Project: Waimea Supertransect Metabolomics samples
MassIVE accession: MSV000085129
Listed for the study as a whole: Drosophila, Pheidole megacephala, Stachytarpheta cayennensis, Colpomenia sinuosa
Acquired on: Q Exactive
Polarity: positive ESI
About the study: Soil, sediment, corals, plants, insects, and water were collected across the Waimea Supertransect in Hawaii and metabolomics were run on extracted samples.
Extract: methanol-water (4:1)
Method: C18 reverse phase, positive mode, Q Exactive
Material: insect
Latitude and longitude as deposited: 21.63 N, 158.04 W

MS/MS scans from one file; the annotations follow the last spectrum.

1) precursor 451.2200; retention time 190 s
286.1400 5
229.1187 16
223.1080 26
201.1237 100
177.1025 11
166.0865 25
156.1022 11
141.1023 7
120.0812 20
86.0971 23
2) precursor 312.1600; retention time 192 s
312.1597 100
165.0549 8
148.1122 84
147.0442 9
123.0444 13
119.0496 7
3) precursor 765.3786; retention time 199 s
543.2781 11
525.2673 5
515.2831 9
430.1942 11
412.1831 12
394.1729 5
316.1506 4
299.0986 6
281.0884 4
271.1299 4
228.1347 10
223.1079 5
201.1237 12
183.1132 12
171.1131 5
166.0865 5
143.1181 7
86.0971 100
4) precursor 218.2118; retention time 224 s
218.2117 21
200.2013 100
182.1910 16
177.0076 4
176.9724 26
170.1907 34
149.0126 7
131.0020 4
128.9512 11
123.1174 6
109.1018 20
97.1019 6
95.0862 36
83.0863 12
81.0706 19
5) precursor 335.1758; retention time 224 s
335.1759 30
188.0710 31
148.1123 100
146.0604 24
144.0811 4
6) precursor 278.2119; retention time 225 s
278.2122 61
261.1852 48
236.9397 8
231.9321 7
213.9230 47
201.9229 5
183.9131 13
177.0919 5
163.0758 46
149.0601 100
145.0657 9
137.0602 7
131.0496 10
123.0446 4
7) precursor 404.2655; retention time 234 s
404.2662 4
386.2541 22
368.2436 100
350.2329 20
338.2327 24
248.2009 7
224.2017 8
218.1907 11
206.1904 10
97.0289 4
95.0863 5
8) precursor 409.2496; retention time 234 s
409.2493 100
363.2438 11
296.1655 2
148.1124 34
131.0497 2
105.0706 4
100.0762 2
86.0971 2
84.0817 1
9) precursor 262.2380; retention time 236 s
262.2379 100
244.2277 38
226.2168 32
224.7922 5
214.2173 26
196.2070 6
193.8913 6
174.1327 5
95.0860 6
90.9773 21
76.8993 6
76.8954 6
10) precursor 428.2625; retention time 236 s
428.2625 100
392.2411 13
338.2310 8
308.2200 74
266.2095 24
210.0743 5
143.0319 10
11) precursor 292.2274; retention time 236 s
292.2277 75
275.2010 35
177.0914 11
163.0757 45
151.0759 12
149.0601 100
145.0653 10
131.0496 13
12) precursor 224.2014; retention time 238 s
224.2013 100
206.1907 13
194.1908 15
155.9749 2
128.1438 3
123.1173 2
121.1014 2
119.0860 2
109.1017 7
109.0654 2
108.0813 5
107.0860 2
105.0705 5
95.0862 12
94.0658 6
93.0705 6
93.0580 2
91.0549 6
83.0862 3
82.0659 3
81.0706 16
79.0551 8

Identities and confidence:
1 (451.2200): Likely formula C21H30N4O7 ([M+H]+, ion C21H31N4O7+). Class: Polypeptides.
Structure candidates for C21H30N4O7 [M+H]+, most likely first: 0.16 CCC(C)C(NC(=O)C(N)CC(=O)O)C(=O)NCC(=O)NC(Cc1ccccc1)C(=O)O (in silico) | 0.84 not listed
Peak assignments: 229.1187 C10H17N2O4+ | 223.1080 C11H15N2O3+ | 201.1237 C9H17N2O3+ | 177.1025 C10H13N2O+ | 166.0865 C9H12NO2+ | 156.1022 C8H14NO2+ | 141.1023 C7H13N2O+ | 120.0812 C8H10N+ | 86.0971 C5H12N+
2 (312.1600): The ion is C19H22NO3+.
Peak assignments: 312.1597 C19H22NO3+ (precursor) | 165.0549 C9H9O3+ | 148.1122 C10H14N+ | 147.0442 C9H7O2+ | 123.0444 C7H7O2+ | 119.0496 C8H7O+
3 (765.3786): Likely formula C34H52N8O12 ([M+H]+, ion C34H53N8O12+).
Peak assignments: 299.0986 C10H19O10+ | 271.1299 C12H19N2O5+ | 228.1347 C10H18N3O3+ | 201.1237 C9H17N2O3+ | 183.1132 C9H15N2O2+ | 171.1131 C8H15N2O2+ | 166.0865 C9H12NO2+ | 143.1181 C7H15N2O+ | 86.0971 C5H12N+
4 (218.2118): The ion is C12H28NO2+.
Peak assignments: 218.2117 C12H28NO2+ (precursor) | 200.2013 C12H26NO+ loss of H2O | 182.1910 C12H24N+ loss of 2 H2O | 170.1907 C11H24N+ loss of CH4O2 | 123.1174 C9H15+ loss of C3H13NO2 | 109.1018 C8H13+ | 97.1019 C7H13+ | 95.0862 C7H11+ | 83.0863 C6H11+ | 81.0706 C6H9+
5 (335.1758): The ion is C21H23N2O2+.
Peak assignments: 335.1759 C21H23N2O2+ (precursor) | 188.0710 C11H10NO2+ | 148.1123 C10H14N+ | 146.0604 C9H8NO+ | 144.0811 C10H10N+
6 (278.2119): The ion is C17H28NO2+.
Peak assignments: 278.2122 C17H28NO2+ (precursor) | 177.0919 C11H13O2+ | 163.0758 C10H11O2+ | 149.0601 C9H9O2+ | 145.0657 C10H9O+ | 137.0602 C8H9O2+ | 131.0496 C9H7O+ | 123.0446 C7H7O2+
7 (404.2655): Likely formula C20H37NO7 ([M+H]+, ion C20H38NO7+).
Peak assignments: 404.2662 C20H38NO7+ (precursor) | 368.2436 C20H34NO5+ loss of 2 H2O | 224.2017 C14H26NO+ | 218.1907 C15H24N+ | 97.0289 C5H5O2+ | 95.0863 C7H11+
8 (409.2496): The ion is C25H33N2O3+. Class: Carboxylic acids and derivatives.
Peak assignments: 409.2493 C25H33N2O3+ (precursor) | 363.2438 C24H31N2O+ loss of CH2O2 | 296.1655 C19H22NO2+ | 148.1124 C10H14N+ | 131.0497 C9H7O+ | 105.0706 C8H9+ | 100.0762 C5H10NO+ | 86.0971 C5H12N+ | 84.0817 C5H10N+
9 (262.2380): Likely formula C14H31NO3 ([M+H]+, ion C14H32NO3+).
Peak assignments: 262.2379 C14H32NO3+ (precursor) | 244.2277 C14H30NO2+ loss of H2O | 226.2168 C14H28NO+ loss of 2 H2O | 214.2173 C13H28NO+ loss of CH4O2 | 196.2070 C13H26N+ loss of CH6O3 | 95.0860 C7H11+
10 (428.2625): Likely formula C20H39NO7 ([M+Na]+, ion C20H39NNaO7+).
Peak assignments: 428.2625 C20H39NNaO7+ (precursor) | 338.2310 C17H33NNaO4+ loss of C3H6O3 | 308.2200 C16H31NNaO3+ | 266.2095 C14H29NNaO2+ | 210.0743 C8H13NNaO4+ | 143.0319 C4H8NaO4+
11 (292.2274): The ion is C18H30NO2+.
Peak assignments: 292.2277 C18H30NO2+ (precursor) | 275.2010 C18H27O2+ loss of NH3 | 177.0914 C11H13O2+ | 163.0757 C10H11O2+ | 151.0759 C9H11O2+ | 149.0601 C9H9O2+ | 145.0653 C10H9O+ | 131.0496 C9H7O+
12 (224.2014): The ion is C14H26NO+.
Peak assignments: 224.2013 C14H26NO+ (precursor) | 206.1907 C14H24N+ loss of H2O | 194.1908 C13H24N+ loss of CH2O | 128.1438 C8H18N+ loss of C6H8O | 123.1173 C9H15+ | 121.1014 C9H13+ | 119.0860 C9H11+ | 109.1017 C8H13+ | 109.0654 C7H9O+ | 108.0813 C7H10N+ | 107.0860 C8H11+ | 105.0705 C8H9+ | 95.0862 C7H11+ | 94.0658 C6H8N+ | 93.0705 C7H9+ | 91.0549 C7H7+ | 83.0862 C6H11+ | 82.0659 C5H8N+ | 81.0706 C6H9+ | 79.0551 C6H7+
